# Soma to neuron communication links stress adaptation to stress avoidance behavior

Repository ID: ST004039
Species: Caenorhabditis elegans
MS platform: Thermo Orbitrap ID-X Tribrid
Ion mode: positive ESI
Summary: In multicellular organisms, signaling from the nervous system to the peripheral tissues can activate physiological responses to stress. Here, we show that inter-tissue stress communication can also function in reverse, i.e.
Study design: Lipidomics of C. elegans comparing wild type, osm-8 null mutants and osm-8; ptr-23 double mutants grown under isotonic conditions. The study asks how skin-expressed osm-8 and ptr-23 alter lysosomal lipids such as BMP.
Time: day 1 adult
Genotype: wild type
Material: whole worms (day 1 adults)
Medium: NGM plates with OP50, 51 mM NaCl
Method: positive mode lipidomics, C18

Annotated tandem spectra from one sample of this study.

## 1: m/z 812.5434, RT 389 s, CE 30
184.073;100.0 C5H15NO4P+ / 86.096;4.8 C5H12N+ / 185.077;2.6 / 125.000;2.2 / 669.700;2.1
Identity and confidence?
Composition C44H79NO10P+; not identified further.

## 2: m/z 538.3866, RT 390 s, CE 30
397.367;100.0 C25H49O3+ / 62.060;13.6 C2H8NO+ / 87.871;7.5 / 280.944;6.8 / 211.124;6.6
Identity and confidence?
lysophosphatidylethanolamine; LPE 22:0; C27H56NO7P; [M+H]+. The spectrum gives chain length, not branching or attachment site.

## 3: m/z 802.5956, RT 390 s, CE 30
184.073;100.0 C5H15NO4P+ / 86.097;3.6 / 185.077;2.6
Which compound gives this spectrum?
[M+H]+ of PC 36:2;O, C44H84NO9P.

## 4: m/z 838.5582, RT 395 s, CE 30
184.073;100.0 C5H15NO4P+ / 524.316;3.1 / 124.999;3.0 / 185.077;2.9 / 666.456;2.8 / 146.982;2.4 / 665.455;2.3
Annotation?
Composition C46H81NO10P+; not identified further. Likely class: Glycerophospholipids.

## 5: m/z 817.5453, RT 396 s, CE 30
184.073;100.0 / 185.076;28.7 / 186.078;14.0 / 184.093;8.1 C7H15NNaO3+ / 86.097;7.0 C5H12N+ / 707.003;5.0 / 125.001;4.8 / 450.063;4.5 / 188.793;4.3
Identity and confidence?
Composition C44H79N2NaO8P+; not identified further. This ion alone may not settle the call.

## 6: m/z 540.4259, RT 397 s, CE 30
340.321;100.0 C21H42NO2+ / 540.425;37.5 C31H58NO6+ precursor / 123.117;27.2 C9H15+ / 283.264;12.5 / 366.339;5.7 / 81.070;5.0 C6H9+ / 102.091;4.2 C5H12NO+ / 341.325;3.4 / 232.960;2.4
Annotation?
Likely formula C31H57NO6 ([M+H]+, ion C31H58NO6+).
Structure candidates for C31H57NO6 [M+H]+, most likely first: 0.22 CCCCCCCCCCCCCCCC(=O)OCCN1C(C)(C)CC(OC(=O)CCC(=O)O)CC1(C)C (in silico); 0.78 something else

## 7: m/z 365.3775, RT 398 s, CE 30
109.101;100.0 C8H13+ / 81.070;81.0 C6H9+ / 95.085;71.7 C7H11+ / 286.206;44.4 / 83.085;42.5 C6H11+
What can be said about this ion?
Ion formula probably C25H49O+.

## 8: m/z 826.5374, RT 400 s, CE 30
184.073;100.0 C5H15NO4P+ / 125.000;2.1
Annotation?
[M+H]+ of PC 40:10, C48H76NO8P.

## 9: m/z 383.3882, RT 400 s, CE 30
95.085;100.0 C7H11+ / 109.101;95.2 C8H13+ / 83.085;77.3 C6H11+ / 97.101;63.0 C7H13+ / 123.117;43.8 C9H15+ / 81.070;42.5 C6H9+ / 111.117;30.6 C8H15+ / 57.070;28.6 C4H9+ / 69.070;24.8 C5H9+ / 71.086;24.4 C5H11+ / 137.133;23.1 C10H17+ / 151.148;19.6 C11H19+ / 85.101;15.5 C6H13+ / 271.122;12.7 / 125.133;12.3 C9H17+ / 377.215;11.9
What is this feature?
Likely formula C25H50O2 ([M+H]+, ion C25H51O2+).

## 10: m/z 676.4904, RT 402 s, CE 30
184.073;100.0 C5H15NO4P+ / 245.120;2.3 / 370.931;2.3 / 266.907;2.1 / 563.365;2.1 / 86.913;2.0
Identity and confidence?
Level 3: PC 28:1 | C36H70NO8P | [M+H]+. Sum composition; the individual chains are not resolved.

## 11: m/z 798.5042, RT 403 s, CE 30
184.073;100.0 / 615.435;9.6 C32H65NaO7P+ / 86.097;5.5 C5H12N+ / 146.982;4.3 C2H5NaO4P+ / 185.077;2.5 / 125.000;2.1
Best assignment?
Composition C44H74NNaO8P+; not identified further. Likely class: Glycerophospholipids. This ion alone may not settle the call.

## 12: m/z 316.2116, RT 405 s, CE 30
111.044;100.0 C6H7O2+ / 111.081;66.2 C7H11O+ / 109.064;65.4 C7H9O+ / 316.212;59.7 C16H30NO5+ precursor / 224.229;52.9 / 206.065;49.3
Annotation?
Composition C16H30NO5+; not identified further.

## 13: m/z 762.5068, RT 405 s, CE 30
184.073;100.0 C5H15NO4P+ / 593.455;35.7 C39H61O4+ / 170.058;25.0 / 309.243;16.8 / 121.101;11.8 C9H13+ / 81.069;11.1 C6H9+ / 93.070;9.5 C7H9+ / 85.102;9.0 C6H13+ / 578.161;8.7 / 173.134;8.6 / 312.923;8.3
Best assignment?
Composition C43H73NO8P+; not identified further.

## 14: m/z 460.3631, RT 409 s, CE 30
159.065;100.0 C7H11O4+ / 383.315;54.5 C23H43O4+ (loss of C2H7NO2) / 95.085;6.3 C7H11+ / 267.268;5.9 C18H35O+ / 88.112;5.8 / 113.060;5.1 C6H9O2+ / 119.085;5.0 C9H11+ / 81.070;5.0 C6H9+ / 109.101;4.9 C8H13+ / 299.696;3.8 / 110.107;3.7 / 254.849;3.6 / 52.000;3.6
Which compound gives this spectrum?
Composition C25H50NO6+; not identified further.

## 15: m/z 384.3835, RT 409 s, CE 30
100.112;100.0 C6H14N+ / 284.295;42.1 C18H38NO+ / 384.387;21.3 C24H50NO2+ precursor / 366.375;19.8 / 88.112;14.3 C5H14N+ / 376.749;10.6 / 321.860;10.1
Annotation?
Likely formula C24H49NO2 ([M+H]+, ion C24H50NO2+).

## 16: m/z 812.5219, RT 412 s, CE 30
643.471;100.0 C43H63O4+ / 170.057;96.2 C4H13NO4P+ / 184.073;68.9 C5H15NO4P+ / 359.258;66.8 C23H35O3+ / 131.085;45.0 C10H11+ / 119.085;40.3 C9H11+ / 91.054;38.7 C7H7+ / 93.070;38.0 C7H9+ / 117.070;34.8 C9H9+ / 105.070;31.9 C8H9+ / 145.101;29.8 C11H13+ / 133.101;26.4 C10H13+ / 95.085;24.5 C7H11+ / 107.085;23.8 C8H11+ / 201.163;21.2 C15H21+ / 159.117;20.2 C12H15+ / 121.101;18.0 C9H13+ / 109.101;14.5 C8H13+ / 173.132;12.8 C13H17+ / 147.117;12.1 C11H15+ / 143.086;11.9 C11H11+ / 135.117;11.4 C10H15+
Which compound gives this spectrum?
Composition C47H75NO8P+; not identified further.

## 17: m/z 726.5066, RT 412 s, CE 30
184.073;100.0 C5H15NO4P+ / 86.096;2.8
Identity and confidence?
Likely formula C40H72NO8P ([M+H]+, ion C40H73NO8P+).

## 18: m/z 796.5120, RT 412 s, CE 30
184.073;100.0 C5H15NO4P+ / 339.290;6.9 C21H39O3+ / 185.077;4.5 / 549.812;4.3 / 481.922;4.2 / 448.666;4.1 / 793.688;3.8
Which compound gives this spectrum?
[M+H]+ of PS 37:5, C43H74NO10P.

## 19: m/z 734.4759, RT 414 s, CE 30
593.454;100.0 C39H61O4+ / 93.070;44.4 C7H9+ / 333.240;41.3 / 81.070;27.1 C6H9+ / 335.254;26.6 / 594.464;26.6 C35H65NO4P+ / 217.878;25.8 / 384.810;23.9
What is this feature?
Fragments are those of a phosphatidylethanolamine. Mass fits PE 36:7, C41H68NO8P, as [M+H]+.

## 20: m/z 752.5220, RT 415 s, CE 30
184.073;100.0 C5H15NO4P+ / 86.096;3.0
Identity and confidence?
Likely formula C42H74NO8P ([M+H]+, ion C42H75NO8P+).

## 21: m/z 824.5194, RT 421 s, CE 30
641.454;100.0 / 146.982;52.5 C2H5NaO4P+ / 765.446;21.0 C43H67NaO8P+ (loss of C3H9N) / 824.519;11.0 C46H76NNaO8P+ precursor / 184.073;10.9 / 642.457;9.8 / 619.472;7.1 C41H63O4+ / 335.258;3.0 / 487.223;3.0 / 93.070;2.5 / 463.222;2.1 / 766.449;2.1
Which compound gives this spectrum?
Likely formula C46H76NO8P ([M+Na]+, ion C46H76NNaO8P+).

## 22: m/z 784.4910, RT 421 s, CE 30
643.472;100.0 C43H63O4+ / 359.258;68.5 C23H35O3+ / 131.085;44.8 C10H11+ / 93.070;38.0 C7H9+ / 91.054;36.4 C7H7+ / 119.085;34.9 C9H11+ / 117.070;31.6 C9H9+ / 95.085;27.7 C7H11+ / 105.070;26.4 C8H9+ / 133.101;25.8 C10H13+ / 145.101;24.7 C11H13+ / 107.085;24.2 C8H11+ / 159.117;22.7 C12H15+ / 201.163;21.2 C15H21+ / 121.101;19.1 C9H13+ / 328.263;16.9 C22H34NO+ / 184.073;15.2 C5H15NO4P+ / 109.101;15.1 C8H13+ / 147.116;14.6 C11H15+ / 173.132;11.6 C13H17+ / 644.475;11.3 / 135.117;11.3 C10H15+
What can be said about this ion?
Composition C45H71NO8P+; not identified further. Likely class: Glycerophospholipids.

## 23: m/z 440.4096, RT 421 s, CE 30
440.410;100.0 C27H54NO3+ precursor / 340.321;79.4 C21H42NO2+ / 283.263;17.7 C18H35O2+ / 300.289;14.8 C18H38NO2+ / 62.060;6.1 C2H8NO+ / 123.117;3.3 C9H15+ / 341.323;2.0 / 102.091;1.7
Best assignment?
Likely formula C27H53NO3 ([M+H]+, ion C27H54NO3+).
Structure candidates for C27H53NO3 [M+H]+, most likely first: 0.20 CCCCCCCCCCCCCCCC(=O)OCCN1C(C)(C)CC(O)CC1(C)C (in silico); 0.80 something else

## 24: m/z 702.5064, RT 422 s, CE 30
184.073;100.0 C5H15NO4P+ / 86.096;2.3
What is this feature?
Likely formula C38H72NO8P ([M+H]+, ion C38H73NO8P+).

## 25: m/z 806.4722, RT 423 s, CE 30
184.073;100.0 / 185.077;35.4 / 186.078;28.6 / 187.081;5.1 / 86.096;4.8 C5H12N+ / 125.000;2.9
What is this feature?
Composition C45H70NNaO8P+; not identified further. This ion alone may not settle the call.
